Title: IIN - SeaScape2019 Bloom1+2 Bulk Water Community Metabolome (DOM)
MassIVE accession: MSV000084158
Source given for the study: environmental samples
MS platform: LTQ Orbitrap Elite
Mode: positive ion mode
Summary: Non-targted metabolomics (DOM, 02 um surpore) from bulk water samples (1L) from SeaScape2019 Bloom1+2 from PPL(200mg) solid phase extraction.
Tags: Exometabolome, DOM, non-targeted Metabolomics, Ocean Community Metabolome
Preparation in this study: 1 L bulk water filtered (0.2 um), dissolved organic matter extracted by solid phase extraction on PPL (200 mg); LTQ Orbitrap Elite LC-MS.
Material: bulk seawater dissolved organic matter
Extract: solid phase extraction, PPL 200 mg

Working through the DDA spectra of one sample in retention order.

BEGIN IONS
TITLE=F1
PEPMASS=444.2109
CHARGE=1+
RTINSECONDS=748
99.0438 30
145.1006 28
173.0946 39
211.8390 27
234.1121 999 C13H16NO3+
427.1857 102 C23H27N2O6+ loss of NH3
END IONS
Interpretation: Composition C23H30N3O6+; not identified further. Class: Benzene and substituted derivatives. (p = 1.00)

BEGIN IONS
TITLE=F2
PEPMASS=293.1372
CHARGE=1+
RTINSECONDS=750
149.0232 176 C8H5O3+ loss of C8H16O2
167.0337 52 C8H7O4+ loss of C8H14O
189.0545 215 C11H9O3+ loss of C5H12O2
207.0648 35 C11H11O4+ loss of C5H10O
235.0962 23
253.1069 846 C13H17O5+ loss of C3H4
293.1381 999 C16H21O5+ (precursor)
END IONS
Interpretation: Tentative composition C16H21O5+. (p = 0.78)

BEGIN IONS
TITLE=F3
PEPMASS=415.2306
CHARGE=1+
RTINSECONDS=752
81.0696 28
83.0851 87 C6H11+
97.1008 400 C7H13+
107.0851 110 C8H11+
115.0749 39
125.0957 893 C8H13O+
135.0801 76 C9H11O+
143.1063 109 C8H15O2+
153.0906 110 C9H13O2+
171.1012 202 C9H15O3+
189.1117 999 C9H17O4+
227.1271 270 C12H19O4+ loss of C9H16O4
397.2256 35
415.2264 330
END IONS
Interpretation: Composition C21H35O8+; not identified further. (p = 0.94)

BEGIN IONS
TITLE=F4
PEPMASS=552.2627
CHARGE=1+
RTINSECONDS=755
69.0332 869 C4H5O+
87.0436 221 C4H7O2+
91.0575 37
104.1065 62
105.0547 57 C4H9O3+
155.0699 999 C8H11O3+
173.0807 262 C8H13O4+
184.0728 156 C9H12O4+•
191.0911 143 C8H15O5+
241.1059 70 C12H17O5+
259.1162 164 C12H19O6+
277.1275 81 C12H21O7+
533.3293 33
552.2676 107 C24H42NO13+ (precursor)
END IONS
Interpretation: Composition C24H42NO13+; not identified further. Class: Carboxylic acids and derivatives. (p = 1.00)

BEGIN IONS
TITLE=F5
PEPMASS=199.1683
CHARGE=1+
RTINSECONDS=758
81.0695 188 C6H9+ loss of C6H14O2
83.0851 65 C6H11+ loss of C6H12O2
93.0695 81 C7H9+ loss of C5H14O2
95.0851 94 C7H11+ loss of C5H12O2
107.0851 253 C8H11+ loss of C4H12O2
121.1008 267 C9H13+ loss of C3H10O2
123.1165 509 C9H15+ loss of C3H8O2
135.1166 110 C10H15+ loss of C2H8O2
139.1114 76 C9H15O+ loss of C3H8O
163.1478 999 C12H19+ loss of 2 H2O
181.1582 78 C12H21O+ loss of H2O
187.0539 98
193.0645 126
199.1682 360 C12H23O2+ (precursor)
END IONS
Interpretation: Composition C12H23O2+; not identified further. (p = 1.00)

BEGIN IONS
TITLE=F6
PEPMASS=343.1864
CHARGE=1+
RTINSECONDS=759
55.0540 96 C4H7+
57.0696 286 C4H9+
83.0852 355 C6H11+
89.0593 76 C4H9O2+
98.9838 454 H4O4P+
101.0958 463 C6H13O+
124.9995 210 C2H6O4P+
143.0102 999 C2H8O5P+
143.0333 212 C6H7O4+
187.0361 140 C4H12O6P+ loss of C10H20O
199.0726 303 C6H16O5P+ loss of C8H16O2
243.0988 603 C8H20O6P+ loss of C6H12O
325.2145 68
343.1891 231 C14H32O7P+ (precursor)
END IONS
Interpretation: Likely formula C14H31O7P ([M+H]+, ion C14H32O7P+). Class: Organic phosphoric acids and derivatives. (p = 0.95).
Structure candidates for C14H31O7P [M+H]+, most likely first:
- bis(2-butoxyethyl) 2-hydroxyethyl phosphate, CCCCOCCOP(=O)(OCCO)OCCOCCCC: 30%
- CCCCOCCOCCOP(=O)(O)OCCOCCCC (in silico): 11%
- other: 59%

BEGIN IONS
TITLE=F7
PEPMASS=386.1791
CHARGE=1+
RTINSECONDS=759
117.0543 625 C5H9O3+
149.0238 129 C8H5O3+
163.0385 255 C9H7O3+
167.0350 88
193.0488 416 C10H9O4+ loss of C8H19NO4
207.0666 85
253.1064 925 C13H17O5+ loss of C5H11NO3
279.1220 556 C15H19O5+ loss of C3H9NO3
283.0805 999 C13H15O7+ loss of C5H13NO
305.1775 42
306.0889 42
340.1954 44
368.1902 101
368.2285 71
END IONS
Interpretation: Likely formula C18H24O8 ([M+NH4]+, ion C18H28NO8+). Class: Benzene and substituted derivatives. (p = 0.96)

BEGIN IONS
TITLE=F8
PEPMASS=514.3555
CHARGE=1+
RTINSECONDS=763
59.0488 185 C3H7O+
103.0749 108 C5H11O2+
115.0747 30
117.0905 80 C6H13O2+
131.0699 999 C6H11O3+
175.1322 27
189.1115 28
293.1372 24
320.2214 22
END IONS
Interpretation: Likely formula C24H48O10 ([M+NH4]+, ion C24H52NO10+). (p = 0.98).
Structure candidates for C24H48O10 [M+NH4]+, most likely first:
- CC(O)COC(C)COC(C)COC(C)COC(C)COC(C)COC(C)COC(C)C(=O)O (in silico): 16%
- CC(O)COC(C)COC(C)COC(C)C(=O)OC(C)COC(C)COC(C)COC(C)CO: 8%
- CC(O)COC(C)COC(C)COC(C)COC(C)COC(C)COC(C)COCCC(=O)O: 4%
- other: 72%

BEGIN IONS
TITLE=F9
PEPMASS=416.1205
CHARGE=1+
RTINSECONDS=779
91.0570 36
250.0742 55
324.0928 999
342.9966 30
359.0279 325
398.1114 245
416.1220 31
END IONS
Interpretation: Not annotated.

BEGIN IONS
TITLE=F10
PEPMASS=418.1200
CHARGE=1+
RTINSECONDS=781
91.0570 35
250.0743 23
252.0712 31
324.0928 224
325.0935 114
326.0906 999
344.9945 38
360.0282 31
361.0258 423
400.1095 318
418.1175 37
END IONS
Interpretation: No annotation.

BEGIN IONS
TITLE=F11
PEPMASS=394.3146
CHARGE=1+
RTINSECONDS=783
57.0331 407 C3H5O+
59.0489 120 C3H7O+
97.0649 63 C6H9O+
99.0800 356 C6H11O+
115.0749 258 C6H11O2+
117.0905 146 C6H13O2+
157.1218 999 C9H17O2+
193.0498 78
194.0533 90
215.1641 64 C12H23O3+ loss of C8H21NO3
287.1284 91
345.1696 74
349.2591 63
359.1875 74
END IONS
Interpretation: Likely formula C20H40O6 ([M+NH4]+, ion C20H44NO6+). Class: Organooxygen compounds. (p = 0.92).
Structure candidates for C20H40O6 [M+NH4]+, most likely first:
- C=CCOCC(C)OCC(C)OCC(C)OCC(C)OCC(C)OCC (in silico): 8%
- C=CCOC(C)COC(C)COC(C)COC(C)COC(C)COCC (in silico): 4%
- other: 88%

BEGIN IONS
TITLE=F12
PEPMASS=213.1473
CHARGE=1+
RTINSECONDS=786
57.0696 60 C4H9+ loss of C8H12O3
83.0852 45 C6H11+ loss of C6H10O3
121.1008 104 C9H13+ loss of C3H8O3
125.0594 86 C7H9O2+ loss of C5H12O
127.0751 226 C7H11O2+ loss of C5H10O
129.0544 41 C6H9O3+ loss of C6H12
139.0751 95 C8H11O2+ loss of C4H10O
139.1115 105 C9H15O+ loss of C3H6O2
149.1321 94 C11H17+ loss of CH2O2 + H2O
153.0909 36
167.1426 87 C11H19O+ loss of CH2O2
177.1270 63 C12H17O+ loss of 2 H2O
195.1376 999 C12H19O2+ loss of H2O
213.1482 299 C12H21O3+ (precursor)
END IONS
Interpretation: Likely formula C12H20O3 ([M+H]+, ion C12H21O3+). (p = 0.95)

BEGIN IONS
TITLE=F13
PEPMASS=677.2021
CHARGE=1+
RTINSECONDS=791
117.0906 161 C6H13O2+
193.0489 135 C10H9O4+
227.0524 256 C8H12NaO6+
281.1014 138 C14H17O6+
325.0526 174 C12H14NaO9+
325.1249 330 C14H22NaO7+
365.1201 347 C16H22NaO8+
375.0688 135
379.1033 139
429.1177 115 C22H21O9+
463.1200 855 C20H24NaO11+
473.1411 165 C22H26NaO10+
561.1934 149
677.2024 999 C30H38NaO16+ (precursor)
END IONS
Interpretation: Likely formula C30H38O16 ([M+Na]+, ion C30H38NaO16+). (p = 0.93)

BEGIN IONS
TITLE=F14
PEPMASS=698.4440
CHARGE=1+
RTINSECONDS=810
156.1013 36 C8H14NO2+
210.1845 20
238.1789 38 C14H24NO2+
294.2042 20
312.2168 40 C17H30NO4+
444.3453 37 C28H46NO3+
500.3715 93 C31H50NO4+ loss of C6H14O7
501.3761 20
518.3823 341 C31H52NO5+ loss of C6H12O6
519.3863 76
536.3933 663 C31H54NO6+ loss of C6H10O5
537.3965 163
680.4370 28 C37H62NO10+ loss of H2O
698.4458 999 C37H64NO11+ (precursor)
END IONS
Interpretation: The ion is best explained as C37H64NO11+.

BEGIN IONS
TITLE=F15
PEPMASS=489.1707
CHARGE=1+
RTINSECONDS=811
149.0230 23 C8H5O3+
193.0493 7
225.0729 19 C9H14NaO5+
235.0957 53 C13H15O4+
255.0833 24 C10H16NaO6+
257.0781 119 C13H14NaO4+
275.0883 24 C13H16NaO5+
323.1462 15 C15H24NaO6+ loss of C8H6O4
373.0888 321 C17H18NaO8+ loss of C6H12O2
391.1715 51 C19H28NaO7+ loss of C4H2O3
403.0984 10
417.2459 12
489.1719 999 C23H30NaO10+ (precursor)
END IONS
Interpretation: Likely formula C23H30O10 ([M+Na]+, ion C23H30NaO10+). (p = 0.96)

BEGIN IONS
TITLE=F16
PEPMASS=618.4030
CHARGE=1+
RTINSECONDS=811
85.1006 21
87.0436 112 C4H7O2+
89.0593 249 C4H9O2+
103.0386 68 C4H7O3+
107.0699 22
125.0960 25
131.0700 34
133.0856 241 C6H13O3+
163.0962 31
177.1113 42 C8H17O4+
184.0720 21
187.1325 999 C10H19O3+
208.0885 26
END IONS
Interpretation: Likely formula C28H56O13 ([M+NH4]+, ion C28H60NO13+). Class: Fatty Acyls. (p = 0.95).
Structure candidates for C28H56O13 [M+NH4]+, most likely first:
- O=C(CCCCCCCO)OCCOCCOCCOCCOCCOCCOCCOCCOCCOCCO (in silico): 16%
- CCCCCC(O)CC(=O)OCCOCCOCCOCCOCCOCCOCCOCCOCCOCCO (in silico): 4%
- other: 80%

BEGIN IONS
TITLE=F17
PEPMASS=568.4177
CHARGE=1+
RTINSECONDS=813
104.1068 50 C5H14NO+
156.1014 195 C8H14NO2+
250.0739 41
266.2101 39 C16H28NO2+
267.1949 43 C16H27O3+
284.2211 72 C16H30NO3+
294.2062 90 C17H28NO3+
312.2162 330 C17H30NO4+
402.0684 79
490.3873 59 C30H52NO4+ loss of C2H6O3
514.3874 121 C32H52NO4+ loss of 3 H2O
532.3978 464 C32H54NO5+ loss of 2 H2O
550.4088 722 C32H56NO6+ loss of H2O
568.4191 999 C32H58NO7+ (precursor)
END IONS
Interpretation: Tentative composition C32H58NO7+. (p = 0.75)

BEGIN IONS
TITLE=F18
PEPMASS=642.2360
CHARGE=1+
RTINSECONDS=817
69.0695 55 C5H9+
89.0594 60 C4H9O2+
143.0335 365 C6H7O4+
149.0231 106 C8H5O3+
193.0490 999 C10H9O4+
217.0851 234 C13H13O3+
235.0955 46 C13H15O4+
237.0753 60 C12H13O5+
255.0855 203 C12H15O6+
261.1116 116 C15H17O4+
279.1207 44
323.1479 931 C17H23O6+
379.1022 58 C18H19O9+
421.1483 637 C21H25O9+
END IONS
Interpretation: Likely formula C29H36O15 ([M+NH4]+, ion C29H40NO15+). Class: Carboxylic acids and derivatives. (p = 0.84)

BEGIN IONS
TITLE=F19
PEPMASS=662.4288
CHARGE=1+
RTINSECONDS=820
85.1010 21
87.0436 115 C4H7O2+
89.0593 283 C4H9O2+
103.0386 84 C4H7O3+
107.0697 31
117.0909 24
125.0957 27
131.0698 33
133.0856 260 C6H13O3+
163.0959 24
177.1118 46 C8H17O4+
184.0732 27
187.1323 999 C10H19O3+
207.1216 22
END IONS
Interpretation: Likely formula C30H60O14 ([M+NH4]+, ion C30H64NO14+). Class: Fatty Acyls. (p = 0.95).
Structure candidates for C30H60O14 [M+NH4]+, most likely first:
- O=C(CCCCCCCO)OCCOCCOCCOCCOCCOCCOCCOCCOCCOCCOCCO (in silico): 16%
- other: 84%

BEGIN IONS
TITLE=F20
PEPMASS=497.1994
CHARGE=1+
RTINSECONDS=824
59.0488 72 C3H7O+
99.0072 143 C4H3O3+
149.0229 526 C8H5O3+
157.0491 486 C7H9O4+
182.1535 112
189.0542 132 C11H9O3+
207.0646 999 C11H11O4+
247.0961 86 C14H15O4+
265.1061 86 C14H17O5+
273.1329 26
305.0648 70 C15H13O7+ loss of C9H20O4
323.1480 444 C17H23O6+ loss of C7H10O5
363.1061 31
421.1480 261 C21H25O9+ loss of C3H8O2
END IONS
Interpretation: Composition C24H33O11+; not identified further. (p = 0.93)

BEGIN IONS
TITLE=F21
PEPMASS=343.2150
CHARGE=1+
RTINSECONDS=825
158.0961 9
287.1535 7
313.1694 299 C22H21N2+ loss of C2H6
327.1848 112 C23H23N2+ loss of CH4
328.1928 143 C23H24N2+•
341.2006 7
343.2163 999 C24H27N2+ (precursor)
END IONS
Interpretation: Composition C24H27N2+; not identified further. (p = 1.00)

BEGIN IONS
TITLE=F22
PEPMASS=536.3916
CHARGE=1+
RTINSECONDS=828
98.0959 23
482.3614 166 C31H48NO3+ loss of 3 H2O
500.3721 770 C31H50NO4+ loss of 2 H2O
518.3826 922 C31H52NO5+ loss of H2O
536.3934 999 C31H54NO6+ (precursor)
END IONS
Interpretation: Composition C31H54NO6+; not identified further. (p = 0.99)

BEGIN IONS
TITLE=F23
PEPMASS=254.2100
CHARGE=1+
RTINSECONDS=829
95.0852 124 C7H11+ loss of C8H17NO2
109.1008 129 C8H13+ loss of C7H15NO2
121.1009 83 C9H13+ loss of C6H15NO2
124.1118 57 C8H14N+ loss of C7H14O2
135.1166 107 C10H15+ loss of C5H13NO2
138.1274 83 C9H16N+ loss of C6H12O2
152.1431 131 C10H18N+ loss of C5H10O2
166.1586 68 C11H20N+ loss of C4H8O2
191.1791 185 C14H23+ loss of CH5NO2
208.2056 380 C14H26N+ loss of CH2O2
209.1896 128 C14H25O+ loss of CH3NO
218.1897 64 C15H24N+ loss of 2 H2O
226.2161 140 C14H28NO+ loss of CO
254.2110 999 C15H28NO2+ (precursor)
END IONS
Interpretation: Composition C15H28NO2+; not identified further. (p = 0.99)

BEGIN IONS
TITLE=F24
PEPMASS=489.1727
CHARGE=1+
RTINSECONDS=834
149.0229 744 C8H5O3+
193.0489 999 C10H9O4+
199.0748 44 C13H11O2+
217.0852 108 C13H13O3+
235.0949 25
253.1060 109 C13H17O5+
261.1111 60 C15H17O4+
279.1218 946 C15H19O5+
341.0644 337 C18H13O7+ loss of C7H16O3
385.0907 282 C20H17O8+ loss of C5H12O2
391.1712 27
403.1013 61 C20H19O9+ loss of C5H10O
427.1361 29
471.1632 98 C25H27O9+ loss of H2O
END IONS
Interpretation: Composition C25H29O10+; not identified further. Class: Benzene and substituted derivatives. (p = 0.92)

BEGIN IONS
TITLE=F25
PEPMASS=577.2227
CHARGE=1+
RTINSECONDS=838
104.1065 9
225.0732 18 C9H14NaO5+
227.0522 7
255.0839 21 C10H16NaO6+
323.1472 26 C17H23O6+
351.1799 25 C19H27O6+
363.1411 98 C17H24NaO7+
375.0687 9
375.1408 48 C18H24NaO7+
461.1414 357 C21H26NaO10+ loss of C6H12O2
462.1451 13
491.1541 21
505.3351 35
577.2250 999 C27H38NaO12+ (precursor)
END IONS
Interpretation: Likely formula C27H38O12 ([M+Na]+, ion C27H38NaO12+). (p = 0.93)

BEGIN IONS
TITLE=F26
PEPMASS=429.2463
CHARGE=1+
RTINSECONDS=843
69.0696 87 C5H9+
101.0594 67 C5H9O2+
111.0438 82 C6H7O2+
129.0545 372 C6H9O3+
147.0651 424 C6H11O4+
149.0231 56 C8H5O3+
179.1065 66 C11H15O2+
197.1171 130 C11H17O3+
215.1275 999 C11H19O4+
283.1902 71 C16H27O4+ loss of C6H10O4
341.0651 43
359.0759 52
385.0915 125
429.2487 289 C22H37O8+ (precursor)
END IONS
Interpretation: Composition C22H37O8+; not identified further. (p = 0.99)

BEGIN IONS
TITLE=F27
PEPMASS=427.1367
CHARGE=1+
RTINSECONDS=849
69.0697 96 C5H9+
149.0233 385 C8H5O3+
193.0495 518 C10H9O4+
199.0753 58 C13H11O2+
217.0858 314 C13H13O3+
261.1119 100 C15H17O4+ loss of C8H6O4
341.0654 258 C18H13O7+ loss of C5H10O
359.0760 746 C18H15O8+ loss of C5H8
427.1383 999 C23H23O8+ (precursor)
END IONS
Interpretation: Likely formula C23H22O8 ([M+H]+, ion C23H23O8+). (p = 0.81)

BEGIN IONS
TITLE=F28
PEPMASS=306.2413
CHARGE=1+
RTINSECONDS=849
88.0754 153 C4H10NO+
219.1740 999 C15H23O+ loss of C4H9NO
306.2422 510 C19H32NO2+ (precursor)
END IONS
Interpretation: Composition C19H32NO2+; not identified further. Class: Benzene and substituted derivatives. (p = 1.00)

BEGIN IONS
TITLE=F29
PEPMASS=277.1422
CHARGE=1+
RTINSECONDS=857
121.1008 25
149.0230 999 C8H5O3+ loss of C8H16O
157.0492 147 C7H9O4+ loss of C9H12
167.0339 46 C8H7O4+ loss of C8H14
203.1063 25
217.1217 59 C14H17O2+ loss of C2H4O2
217.1589 31
231.1369 39
235.1689 29
245.1169 28
259.1312 52
259.1685 76
259.2050 30
277.1425 131 C16H21O4+ (precursor)
END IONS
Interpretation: Composition C16H21O4+; not identified further. (p = 0.99)

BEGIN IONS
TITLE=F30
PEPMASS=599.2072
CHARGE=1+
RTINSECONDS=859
104.1070 38
109.1012 17 C8H13+
121.0640 19 C8H9O+
184.0732 18
189.1277 18 C13H17O+
214.9245 23
277.0676 205 C12H14NaO6+
345.1299 34 C17H22NaO6+
375.1407 240 C18H24NaO7+
483.1237 66 C23H24NaO10+ loss of C6H12O2
495.9112 17
500.3718 39
541.1679 152
599.2066 999 C29H36NaO12+ (precursor)
END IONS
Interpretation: Likely formula C29H36O12 ([M+Na]+, ion C29H36NaO12+). (p = 0.94)

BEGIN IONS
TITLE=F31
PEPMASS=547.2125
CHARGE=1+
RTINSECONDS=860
149.0234 9 C8H5O3+
193.0491 15 C10H9O4+
217.0851 9 C13H13O3+
225.0739 8
251.0537 12 C12H11O6+
255.0860 10 C12H15O6+
279.1222 10 C15H19O5+
323.1479 71 C17H23O6+
341.0657 8
345.1306 16 C17H22NaO6+
363.1409 43 C17H24NaO7+ loss of C9H12O4
385.0912 9
461.1407 104 C21H26NaO10+ loss of C5H10O
547.2135 999 C26H36NaO11+ (precursor)
END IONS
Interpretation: Likely formula C26H36O11 ([M+Na]+, ion C26H36NaO11+). (p = 0.92)

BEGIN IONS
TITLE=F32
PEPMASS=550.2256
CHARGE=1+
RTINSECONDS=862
149.0230 546 C8H5O3+
193.0493 917 C10H9O4+
217.0855 196 C13H13O3+
255.0854 183 C12H15O6+
261.1138 108 C18H15NO+•
279.1223 999 C15H19O5+
323.1484 544 C17H23O6+
341.0659 110
359.0744 278 C18H15O8+ loss of C9H21NO3
385.0905 383
427.1382 329
471.1641 653 C25H27O9+ loss of C2H9NO2
515.1847 172
550.2236 240 C27H36NO11+ (precursor)
END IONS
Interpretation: Likely formula C27H32O11 ([M+NH4]+, ion C27H36NO11+). (p = 0.97)

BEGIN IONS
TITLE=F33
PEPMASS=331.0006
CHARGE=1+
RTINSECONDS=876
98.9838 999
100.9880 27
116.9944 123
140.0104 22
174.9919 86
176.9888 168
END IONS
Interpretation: No annotation.
